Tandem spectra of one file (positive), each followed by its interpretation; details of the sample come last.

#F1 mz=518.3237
86.094 3
104.106 27 C5H14NO+
121.101 3
163.009 2
184.074 66 C5H15NO4P+
185.079 3
212.931 2
226.961 3
258.104 3
261.214 3
288.955 3
295.998 3
318.894 2
325.247 4
328.890 2
335.265 4
337.089 3
343.063 2
401.076 4
442.469 2
457.187 3
518.324 100
Assignment: Lipid: LPC 18:3 (C26H48NO7P, [M+H]+). Observed at 6.5 min.

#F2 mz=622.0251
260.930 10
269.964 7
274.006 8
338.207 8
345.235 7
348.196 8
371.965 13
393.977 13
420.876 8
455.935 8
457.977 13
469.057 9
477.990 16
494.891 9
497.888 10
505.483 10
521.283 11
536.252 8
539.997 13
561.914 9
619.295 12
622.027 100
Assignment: Unknown. Observed at 6.8 min.

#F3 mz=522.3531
75.981 4
104.105 16
124.999 5 C2H6O4P+
145.017 4
184.040 4
184.074 63
185.076 11
187.911 4
264.912 4
281.082 6
293.031 4
293.172 4
293.252 4
339.292 9
355.285 3 C21H39O4+
390.023 4
452.408 4
498.510 4
504.349 5 C26H51NO6P+
512.845 4
518.158 4
522.355 100 C26H53NO7P+ precursor
Assignment: The ion is C26H53NO7P+. Likely class: Glycerophospholipids. Confidence 0.95. Observed at 7.5 min.

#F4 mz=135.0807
95.049 15 C6H7O+
105.046 7
107.050 12 C7H7O+
116.955 3
118.942 2
135.081 100 C9H11O+ precursor
Assignment: C9H11O+; most likely C9H10O as [M+H]+. No structure assigned. Confidence 0.92. Observed at 8.9 min.
Candidates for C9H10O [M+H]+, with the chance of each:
- 6-but-3-ynyl-2H-pyran, C#CCCC1=CC=CCO1 0.28
- 10-oxabicyclo[4.3.1]deca-1,3,5-triene, C1=CC=C2CCCC(=C1)O2 0.13
- 2-ethoxy-3-methylcyclohexa-1,3-dien-5-yne, CCOc1cc#ccc1C 0.07
- Allyl phenyl ether, C=CCOc1ccccc1 0.05
- other 0.47

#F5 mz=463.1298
149.004 9
167.057 12
183.042 21 C10H6F3+
223.063 100
224.066 31
225.010 9
225.044 86
226.045 32
227.038 15
281.053 9
283.034 10
285.022 14 C13H8F3O2S+
286.027 9
287.012 11
297.079 41
299.062 61
300.058 27
301.056 13
339.281 15
340.287 10
355.063 12
371.100 33
Assignment: The ion is C23H22F3N2O3S+. Confidence 0.92. Observed at 9.1 min.

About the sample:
Source: Citrus sinensis
Instrument: maXis 4G
Preparation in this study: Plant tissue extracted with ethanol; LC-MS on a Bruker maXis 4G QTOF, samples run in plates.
Sample: material: Budwood; strain: Valencia; hlb disease rating: 2.5; genotype: rootstock: Swingle; health: Unclassified
Study: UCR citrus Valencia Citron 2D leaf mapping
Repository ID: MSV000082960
